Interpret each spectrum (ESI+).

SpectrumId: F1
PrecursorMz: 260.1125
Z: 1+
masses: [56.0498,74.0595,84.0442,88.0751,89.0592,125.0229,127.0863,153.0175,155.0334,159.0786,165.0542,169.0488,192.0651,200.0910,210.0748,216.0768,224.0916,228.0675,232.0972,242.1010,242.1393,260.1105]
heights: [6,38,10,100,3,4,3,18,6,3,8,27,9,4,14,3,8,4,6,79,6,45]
annotation: ["C3H6N+","C3H8NO+","C4H6NO+","C4H10NO+",null,null,null,null,"C7H7O4+",null,"C9H9O3+","C8H9O4+","C10H10NO3+",null,"C10H12NO4+",null,"C11H14NO4+",null,null,"C11H16NO5+",null,"C11H18NO6+ (precursor)"]
The ion is best explained as C11H18NO6+. RT = 0.9 min

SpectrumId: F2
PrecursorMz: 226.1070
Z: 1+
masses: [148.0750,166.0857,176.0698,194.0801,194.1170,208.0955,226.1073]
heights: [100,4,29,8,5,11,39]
annotation: ["C9H10NO+",null,"C10H10NO2+","C10H12NO3+",null,"C11H14NO3+","C11H16NO4+ (precursor)"]
Composition C11H16NO4+; not identified further. RT = 1.1 min

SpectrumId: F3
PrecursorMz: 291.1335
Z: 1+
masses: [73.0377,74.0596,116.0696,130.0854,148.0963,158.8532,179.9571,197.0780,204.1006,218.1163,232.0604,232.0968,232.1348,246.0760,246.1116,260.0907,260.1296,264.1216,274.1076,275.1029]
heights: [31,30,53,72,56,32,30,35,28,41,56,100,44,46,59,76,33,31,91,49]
annotation: [null,"C3H8NO+","C5H10NO2+","C6H12NO2+","C6H14NO3+",null,null,null,"C12H14NO2+","C13H16NO2+","C12H10NO4+","C13H14NO3+",null,"C13H12NO4+","C14H16NO3+","C14H14NO4+",null,"C14H18NO4+",null,null]
Composition C15H19N2O4+; not identified further. RT = 1.1 min

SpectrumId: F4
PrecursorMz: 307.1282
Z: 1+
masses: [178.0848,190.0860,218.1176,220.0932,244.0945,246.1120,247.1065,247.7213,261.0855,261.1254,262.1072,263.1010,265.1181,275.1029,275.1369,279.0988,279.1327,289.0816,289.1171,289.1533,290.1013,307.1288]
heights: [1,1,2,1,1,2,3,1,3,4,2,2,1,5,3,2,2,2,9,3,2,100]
annotation: ["C10H12NO2+","C11H12NO2+","C13H16NO2+",null,null,"C14H16NO3+","C13H15N2O3+",null,"C13H13N2O4+",null,"C14H16NO4+","C13H15N2O4+","C13H17N2O4+",null,null,null,"C14H19N2O4+",null,"C15H17N2O4+",null,"C15H16NO5+","C15H19N2O5+ (precursor)"]
Composition C15H19N2O5+; not identified further. RT = 1.3 min

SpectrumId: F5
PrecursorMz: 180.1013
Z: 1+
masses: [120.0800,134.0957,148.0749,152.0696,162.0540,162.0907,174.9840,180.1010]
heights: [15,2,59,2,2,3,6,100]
annotation: ["C8H10N+",null,"C9H10NO+",null,null,"C10H12NO+",null,"C10H14NO2+ (precursor)"]
Composition C10H14NO2+; not identified further. RT = 1.3 min

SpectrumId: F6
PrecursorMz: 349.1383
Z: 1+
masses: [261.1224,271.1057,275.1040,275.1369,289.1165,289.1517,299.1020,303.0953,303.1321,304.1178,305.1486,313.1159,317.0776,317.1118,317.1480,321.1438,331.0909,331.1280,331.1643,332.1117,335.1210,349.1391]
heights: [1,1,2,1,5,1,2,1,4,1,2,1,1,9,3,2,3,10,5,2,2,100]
annotation: ["C14H17N2O3+","C15H15N2O3+",null,"C15H19N2O3+","C15H17N2O4+",null,"C16H15N2O4+","C15H15N2O5+","C16H19N2O4+","C16H18NO5+","C16H21N2O4+","C17H17N2O4+",null,"C16H17N2O5+",null,"C16H21N2O5+",null,"C17H19N2O5+",null,"C17H18NO6+",null,"C17H21N2O6+ (precursor)"]
Formula only (level 4): ion C17H21N2O6+; adduct uncertain. RT = 2.4 min

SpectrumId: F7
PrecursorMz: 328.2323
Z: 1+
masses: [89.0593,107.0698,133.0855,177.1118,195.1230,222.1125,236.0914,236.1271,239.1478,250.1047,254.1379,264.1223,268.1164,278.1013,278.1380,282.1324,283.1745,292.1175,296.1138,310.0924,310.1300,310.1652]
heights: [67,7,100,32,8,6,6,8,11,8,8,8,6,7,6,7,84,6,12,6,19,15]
annotation: ["C4H9O2+","C4H11O3+","C6H13O3+","C8H17O4+","C8H19O5+",null,null,null,"C10H23O6+",null,null,null,null,null,null,null,"C12H27O7+",null,null,null,null,null]
Likely formula C14H30O7 ([M+NH4]+, ion C14H34NO7+). Likely class: Organooxygen compounds. RT = 2.6 min

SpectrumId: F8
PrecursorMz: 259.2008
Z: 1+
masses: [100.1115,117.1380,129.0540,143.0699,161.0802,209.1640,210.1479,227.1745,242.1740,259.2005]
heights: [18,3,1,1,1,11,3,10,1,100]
annotation: ["C6H14N+","C6H17N2+","C6H9O3+",null,null,"C12H21N2O+","C12H20NO2+","C12H23N2O2+","C13H24NO3+","C13H27N2O3+ (precursor)"]
Likely formula C13H26N2O3 ([M+H]+, ion C13H27N2O3+). Likely class: Fatty Acyls. RT = 2.8 min.
Chance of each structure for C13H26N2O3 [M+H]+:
  7-(6-aminohexylamino)-7-oxoheptanoic acid, NCCCCCCNC(=O)CCCCCC(=O)O (0.47)
  methyl 6-(6-aminohexylamino)-6-oxohexanoate, COC(=O)CCCCC(=O)NCCCCCCN (0.10)
  none of these (0.43)

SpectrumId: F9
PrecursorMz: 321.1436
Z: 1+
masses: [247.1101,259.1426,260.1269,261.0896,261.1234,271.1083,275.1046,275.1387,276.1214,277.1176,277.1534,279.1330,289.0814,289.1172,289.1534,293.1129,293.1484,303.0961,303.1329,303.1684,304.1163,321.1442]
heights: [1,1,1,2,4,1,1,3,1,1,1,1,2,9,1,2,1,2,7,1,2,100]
annotation: [null,"C15H19N2O2+","C15H18NO3+",null,"C14H17N2O3+",null,null,"C15H19N2O3+","C15H18NO4+","C14H17N2O4+","C15H21N2O3+","C14H19N2O4+",null,"C15H17N2O4+",null,"C14H17N2O5+","C15H21N2O4+",null,"C16H19N2O4+",null,"C16H18NO5+","C16H21N2O5+ (precursor)"]
Composition C16H21N2O5+; not identified further. RT = 2.8 min

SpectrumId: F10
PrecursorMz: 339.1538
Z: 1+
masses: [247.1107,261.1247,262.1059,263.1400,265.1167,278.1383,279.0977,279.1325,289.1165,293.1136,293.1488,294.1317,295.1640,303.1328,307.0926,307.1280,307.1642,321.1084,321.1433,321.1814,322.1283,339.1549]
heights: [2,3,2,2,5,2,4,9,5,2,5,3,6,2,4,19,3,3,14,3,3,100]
annotation: [null,null,"C14H16NO4+",null,"C13H17N2O4+","C15H20NO4+","C13H15N2O5+","C14H19N2O4+","C15H17N2O4+",null,"C15H21N2O4+","C15H20NO5+","C15H23N2O4+","C16H19N2O4+",null,"C15H19N2O5+",null,null,"C16H21N2O5+",null,"C16H20NO6+","C16H23N2O6+ (precursor)"]
Composition C16H23N2O6+; not identified further. Another ion of the same compound would help confirm this. RT = 3.2 min

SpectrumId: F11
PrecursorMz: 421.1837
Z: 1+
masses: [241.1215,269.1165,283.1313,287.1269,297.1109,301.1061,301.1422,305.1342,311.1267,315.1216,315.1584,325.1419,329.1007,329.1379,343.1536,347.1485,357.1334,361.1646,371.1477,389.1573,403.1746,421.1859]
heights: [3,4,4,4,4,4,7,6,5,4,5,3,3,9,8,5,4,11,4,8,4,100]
annotation: ["C16H17O2+","C17H17O3+","C18H19O3+","C17H19O4+",null,"C17H17O5+","C18H21O4+",null,"C19H19O4+","C18H19O5+","C19H23O4+","C20H21O4+",null,"C19H21O5+","C20H23O5+","C19H23O6+","C20H21O6+","C20H25O6+","C21H23O6+","C21H25O7+","C22H27O7+","C22H29O8+ (precursor)"]
Likely formula C22H28O8 ([M+H]+, ion C22H29O8+). RT = 7.5 min

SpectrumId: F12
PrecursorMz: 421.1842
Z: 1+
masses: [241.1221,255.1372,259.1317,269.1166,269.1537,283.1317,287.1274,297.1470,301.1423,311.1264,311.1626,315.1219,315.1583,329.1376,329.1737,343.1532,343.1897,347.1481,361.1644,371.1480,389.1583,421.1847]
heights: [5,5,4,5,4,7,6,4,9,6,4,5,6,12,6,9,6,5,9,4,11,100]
annotation: ["C16H17O2+","C17H19O2+","C16H19O3+","C17H17O3+","C18H21O2+","C18H19O3+","C17H19O4+","C19H21O3+","C18H21O4+","C19H19O4+","C20H23O3+","C18H19O5+","C19H23O4+","C19H21O5+","C20H25O4+","C20H23O5+","C21H27O4+","C19H23O6+","C20H25O6+","C21H23O6+","C21H25O7+","C22H29O8+ (precursor)"]
Likely formula C22H28O8 ([M+H]+, ion C22H29O8+). RT = 7.9 min

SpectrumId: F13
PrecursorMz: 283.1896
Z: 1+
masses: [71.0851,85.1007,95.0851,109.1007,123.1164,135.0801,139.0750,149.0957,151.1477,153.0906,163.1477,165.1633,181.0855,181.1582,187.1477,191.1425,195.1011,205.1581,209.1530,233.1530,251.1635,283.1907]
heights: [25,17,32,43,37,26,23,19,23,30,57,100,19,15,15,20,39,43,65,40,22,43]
annotation: ["C5H11+","C6H13+","C7H11+","C8H13+","C9H15+","C9H11O+","C8H11O2+","C10H13O+","C11H19+","C9H13O2+","C12H19+","C12H21+","C10H13O3+","C12H21O+","C14H19+","C13H19O+","C11H15O3+","C14H21O+","C13H21O2+","C15H21O2+","C15H23O3+","C16H27O4+ (precursor)"]
Likely formula C16H26O4 ([M+H]+, ion C16H27O4+). RT = 9.2 min

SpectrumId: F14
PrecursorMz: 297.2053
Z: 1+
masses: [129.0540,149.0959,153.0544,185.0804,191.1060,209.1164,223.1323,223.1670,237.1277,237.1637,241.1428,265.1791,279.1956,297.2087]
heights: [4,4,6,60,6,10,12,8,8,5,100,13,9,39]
annotation: ["C6H9O3+",null,"C8H9O3+","C9H13O4+",null,"C12H17O3+","C13H19O3+",null,null,null,"C13H21O4+","C16H25O3+","C17H27O3+",null]
Ion formula probably C17H29O4+. RT = 9.6 min

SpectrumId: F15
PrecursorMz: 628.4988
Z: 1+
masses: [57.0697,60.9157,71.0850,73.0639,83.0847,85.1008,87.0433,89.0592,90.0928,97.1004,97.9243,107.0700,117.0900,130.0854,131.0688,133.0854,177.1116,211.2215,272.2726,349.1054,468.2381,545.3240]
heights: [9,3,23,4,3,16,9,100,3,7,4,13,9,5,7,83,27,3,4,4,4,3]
annotation: ["C4H9+",null,"C5H11+","C4H9O+","C6H11+","C6H13+","C4H7O2+","C4H9O2+",null,"C7H13+",null,"C4H11O3+","C6H13O2+",null,"C6H11O3+","C6H13O3+","C8H17O4+",null,null,null,null,null]
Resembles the [M+NH4]+ spectrum of Polidocanol (CCCCCCCCCCCCOCCOCCOCCOCCOCCOCCOCCOCCOCCO, m/z 600.4681); the precursor differs by +C2H4. So [M+NH4]+ of C32H66O10. The scaffold is a hypothesis. RT = 10.8 min

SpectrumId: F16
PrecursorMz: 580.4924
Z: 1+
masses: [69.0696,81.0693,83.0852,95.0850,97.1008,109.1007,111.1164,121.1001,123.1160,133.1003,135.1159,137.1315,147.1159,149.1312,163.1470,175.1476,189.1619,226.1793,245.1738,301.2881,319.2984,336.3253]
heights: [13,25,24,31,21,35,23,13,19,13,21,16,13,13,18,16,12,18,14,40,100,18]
annotation: ["C5H9+","C6H9+","C6H11+","C7H11+","C7H13+","C8H13+","C8H15+","C9H13+","C9H15+","C10H13+","C10H15+","C10H17+","C11H15+","C11H17+","C12H19+","C13H19+",null,"C13H24NO2+","C13H25O4+","C22H37+","C22H39O+","C22H42NO+"]
Ion formula probably C35H66NO5+. RT = 11.0 min

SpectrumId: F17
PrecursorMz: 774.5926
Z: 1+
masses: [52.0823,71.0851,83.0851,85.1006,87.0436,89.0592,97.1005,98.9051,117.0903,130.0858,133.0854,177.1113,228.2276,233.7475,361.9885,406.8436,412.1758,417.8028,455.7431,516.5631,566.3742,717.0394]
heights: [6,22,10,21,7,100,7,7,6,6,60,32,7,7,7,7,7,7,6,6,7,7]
annotation: [null,"C5H11+","C6H11+","C6H13+","C4H7O2+","C4H9O2+","C7H13+",null,"C6H13O2+",null,"C6H13O3+","C8H17O4+",null,null,null,null,null,null,null,null,null,null]
Likely formula C39H80O13 ([M+NH4]+, ion C39H84NO13+). Likely class: Organooxygen compounds. RT = 11.0 min.
Chance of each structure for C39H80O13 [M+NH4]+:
  CCCCCCCCCCCCCCCOCCOCCOCCOCCOCCOCCOCCOCCOCCOCCOCCOCCO (0.49)
  none of these (0.51)

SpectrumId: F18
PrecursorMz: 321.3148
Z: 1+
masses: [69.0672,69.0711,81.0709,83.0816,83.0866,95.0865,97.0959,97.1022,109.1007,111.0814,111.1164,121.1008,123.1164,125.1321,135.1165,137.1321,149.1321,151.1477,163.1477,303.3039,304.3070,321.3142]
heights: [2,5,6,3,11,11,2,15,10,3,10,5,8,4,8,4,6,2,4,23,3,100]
annotation: [null,null,null,null,null,null,null,null,"C8H13+",null,"C8H15+","C9H13+","C9H15+","C9H17+","C10H15+","C10H17+","C11H17+","C11H19+","C12H19+","C22H39+",null,"C22H41O+ (precursor)"]
Composition C22H41O+; not identified further. Likely class: Fatty Acyls. RT = 12.0 min

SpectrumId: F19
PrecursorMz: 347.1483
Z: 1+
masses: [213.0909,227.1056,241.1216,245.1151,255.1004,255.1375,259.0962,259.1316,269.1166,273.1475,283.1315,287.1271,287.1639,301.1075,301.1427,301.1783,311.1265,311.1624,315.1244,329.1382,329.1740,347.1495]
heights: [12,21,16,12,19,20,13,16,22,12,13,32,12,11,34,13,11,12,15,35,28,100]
annotation: ["C14H13O2+","C15H15O2+","C16H17O2+",null,"C16H15O3+","C17H19O2+","C15H15O4+","C16H19O3+","C17H17O3+","C17H21O3+","C18H19O3+","C17H19O4+",null,null,"C18H21O4+",null,"C19H19O4+",null,null,"C19H21O5+",null,"C19H23O6+ (precursor)"]
Likely formula C19H22O6 ([M+H]+, ion C19H23O6+). RT = 15.9 min

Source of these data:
Source given for the study: environmental samples
MS platform: Q Exactive
Sample: material: deep seawater dissolved organic matter; setting: Station M, Pacific, deep water (>500 m)
Study: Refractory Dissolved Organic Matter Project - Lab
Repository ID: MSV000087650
